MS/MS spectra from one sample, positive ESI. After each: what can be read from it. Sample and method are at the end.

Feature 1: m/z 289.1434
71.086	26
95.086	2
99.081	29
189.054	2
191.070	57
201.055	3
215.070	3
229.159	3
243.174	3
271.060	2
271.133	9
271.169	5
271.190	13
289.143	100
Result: The ion is C17H21O4+. Elutes at 2286 s.
Fragment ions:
  m/z 289.143 precursor
  m/z 271.133 C17H19O3+ loss of H2O
  m/z 215.070 C13H11O3+ loss of C4H10O
  m/z 201.055 C12H9O3+ loss of C5H12O
  m/z 191.070 C11H11O3+ loss of C6H10O
  m/z 99.081 C6H11O+ loss of C11H10O3
  m/z 71.086 C5H11+

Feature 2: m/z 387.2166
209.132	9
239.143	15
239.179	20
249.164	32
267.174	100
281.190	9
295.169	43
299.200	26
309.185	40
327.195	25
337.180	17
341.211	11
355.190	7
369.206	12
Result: The ion is C23H31O5+. Elutes at 2291 s.
Fragment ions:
  m/z 369.206 C23H29O4+ loss of H2O
  m/z 355.190 C22H27O4+ loss of CH4O
  m/z 341.211 C22H29O3+ loss of CH2O2
  m/z 337.180 C22H25O3+ loss of CH6O2
  m/z 327.195 C21H27O3+ loss of C2H4O2
  m/z 309.185 C21H25O2+ loss of C2H6O3
  m/z 299.200 C20H27O2+ loss of C3H4O3
  m/z 295.169 C20H23O2+ loss of C3H8O3
  m/z 281.190 C20H25O+ loss of C3H6O4
  m/z 267.174 C19H23O+ loss of C4H8O4
  m/z 249.164 C19H21+ loss of C4H10O5
  m/z 239.179 C18H23+ loss of C5H8O5
  m/z 239.143 C17H19O+ loss of C6H12O4
  m/z 209.132 C16H17+ loss of C7H14O5

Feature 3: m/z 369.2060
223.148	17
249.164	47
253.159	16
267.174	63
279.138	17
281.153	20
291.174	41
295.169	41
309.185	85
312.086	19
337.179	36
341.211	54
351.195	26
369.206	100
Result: The ion is C23H29O4+. Elutes at 2293 s.
Fragment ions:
  m/z 369.206 precursor
  m/z 351.195 C23H27O3+ loss of H2O
  m/z 341.211 C22H29O3+ loss of CO
  m/z 337.179 C22H25O3+ loss of CH4O
  m/z 309.185 C21H25O2+ loss of C2H4O2
  m/z 295.169 C20H23O2+ loss of C3H6O2
  m/z 291.174 C21H23O+ loss of C2H6O3
  m/z 281.153 C19H21O2+ loss of C4H8O2
  m/z 279.138 C19H19O2+ loss of C4H10O2
  m/z 267.174 C19H23O+ loss of C4H6O3
  m/z 253.159 C18H21O+ loss of C5H8O3
  m/z 249.164 C19H21+ loss of C4H8O4
  m/z 223.148 C17H19+ loss of C6H10O4

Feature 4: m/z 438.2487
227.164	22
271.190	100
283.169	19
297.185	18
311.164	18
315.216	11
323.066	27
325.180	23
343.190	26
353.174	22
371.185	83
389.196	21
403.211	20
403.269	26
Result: Ion C23H36NO7+, likely [M+NH4]+ of C23H32O7; structure open. Elutes at 2293 s.
Fragment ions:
  m/z 403.211 C23H31O6+ loss of H2O + NH3
  m/z 389.196 C22H29O6+ loss of CH7NO
  m/z 371.185 C22H27O5+ loss of CH9NO2
  m/z 353.174 C22H25O4+ loss of CH11NO3
  m/z 343.190 C21H27O4+ loss of C2H9NO3
  m/z 325.180 C21H25O3+ loss of C2H11NO4
  m/z 315.216 C17H31O5+ loss of C6H5NO2
  m/z 311.164 C20H23O3+ loss of C3H13NO4
  m/z 297.185 C20H25O2+ loss of C3H11NO5
  m/z 271.190 C15H27O4+ loss of C8H9NO3
  m/z 227.164 C13H23O3+

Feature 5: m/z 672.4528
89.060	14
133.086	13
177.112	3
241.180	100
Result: Ion C32H66NO13+, likely [M+NH4]+ of C32H62O13; structure open. Elutes at 2294 s.
Fragment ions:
  m/z 241.180 C14H25O3+
  m/z 133.086 C6H13O3+
  m/z 89.060 C4H9O2+

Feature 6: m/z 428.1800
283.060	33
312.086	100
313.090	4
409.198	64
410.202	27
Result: Unknown. Elutes at 2294 s.

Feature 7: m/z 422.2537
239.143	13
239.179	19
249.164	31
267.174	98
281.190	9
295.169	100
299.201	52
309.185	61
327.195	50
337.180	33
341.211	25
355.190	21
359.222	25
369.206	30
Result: Ion C23H36NO6+, likely [M+NH4]+ of C23H32O6; structure open. Elutes at 2296 s.
Fragment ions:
  m/z 369.206 C23H29O4+ loss of 2 H2O + NH3
  m/z 359.222 C22H31O4+ loss of CH5NO2
  m/z 355.190 C22H27O4+ loss of CH9NO2
  m/z 341.211 C22H29O3+ loss of CH7NO3
  m/z 337.180 C22H25O3+ loss of CH11NO3
  m/z 327.195 C21H27O3+ loss of C2H9NO3
  m/z 309.185 C21H25O2+ loss of C2H11NO4
  m/z 299.201 C20H27O2+ loss of C3H9NO4
  m/z 295.169 C20H23O2+ loss of C3H13NO4
  m/z 281.190 C20H25O+ loss of C3H11NO5
  m/z 239.179 C18H23+ loss of C5H13NO6

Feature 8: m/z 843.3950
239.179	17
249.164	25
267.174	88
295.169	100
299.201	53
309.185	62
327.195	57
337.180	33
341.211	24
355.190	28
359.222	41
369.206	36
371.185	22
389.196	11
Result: Unassigned. Elutes at 2298 s.

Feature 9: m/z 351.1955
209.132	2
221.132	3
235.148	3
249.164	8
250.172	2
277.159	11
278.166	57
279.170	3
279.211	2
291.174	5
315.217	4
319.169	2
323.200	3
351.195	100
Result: Ion formula probably C23H27O3+. Elutes at 2299 s.
Fragment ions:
  m/z 351.195 precursor
  m/z 323.200 C22H27O2+ loss of CO
  m/z 291.174 C21H23O+ loss of C2H4O2
  m/z 278.166 C20H22O+•
  m/z 277.159 C20H21O+ loss of C3H6O2
  m/z 249.164 C19H21+ loss of C4H6O3
  m/z 235.148 C18H19+ loss of C5H8O3
  m/z 221.132 C17H17+ loss of C6H10O3

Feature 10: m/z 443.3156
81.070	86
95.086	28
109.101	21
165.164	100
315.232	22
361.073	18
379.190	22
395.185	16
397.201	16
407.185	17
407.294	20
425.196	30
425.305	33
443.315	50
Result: The ion is C28H43O4+. Elutes at 2304 s.
Fragment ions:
  m/z 443.315 precursor
  m/z 425.305 C28H41O3+ loss of H2O
  m/z 407.294 C28H39O2+ loss of 2 H2O
  m/z 315.232 C21H31O2+ loss of C7H12O2
  m/z 165.164 C12H21+
  m/z 109.101 C8H13+
  m/z 95.086 C7H11+
  m/z 81.070 C6H9+

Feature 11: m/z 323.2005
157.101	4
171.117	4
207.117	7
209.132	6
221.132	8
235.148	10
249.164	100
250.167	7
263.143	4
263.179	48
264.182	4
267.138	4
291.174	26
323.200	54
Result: The ion is C22H27O2+. Elutes at 2307 s.
Fragment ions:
  m/z 323.200 precursor
  m/z 291.174 C21H23O+ loss of CH4O
  m/z 263.179 C20H23+ loss of C2H4O2
  m/z 249.164 C19H21+ loss of C3H6O2
  m/z 235.148 C18H19+ loss of C4H8O2
  m/z 221.132 C17H17+ loss of C5H10O2
  m/z 209.132 C16H17+ loss of C6H10O2
  m/z 207.117 C16H15+ loss of C6H12O2
  m/z 157.101 C12H13+ loss of C10H14O2

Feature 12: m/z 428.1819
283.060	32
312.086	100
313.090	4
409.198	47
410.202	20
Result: Unassigned. Elutes at 2311 s.

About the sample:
Species: Aspergillus nidulans
MS platform: Q Exactive
Preparation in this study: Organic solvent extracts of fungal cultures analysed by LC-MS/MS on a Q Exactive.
Study design: Aspergillus nidulans wild type is compared with a strain in which the histone deacetylase RpdA is knocked down, to see how HDAC loss changes the secondary metabolome. Three biological replicates of each strain were extracted with organic solvent.
Sample metadata: genotype: wild type; extract: organic solvent extract; strain: FGSC A4
Study: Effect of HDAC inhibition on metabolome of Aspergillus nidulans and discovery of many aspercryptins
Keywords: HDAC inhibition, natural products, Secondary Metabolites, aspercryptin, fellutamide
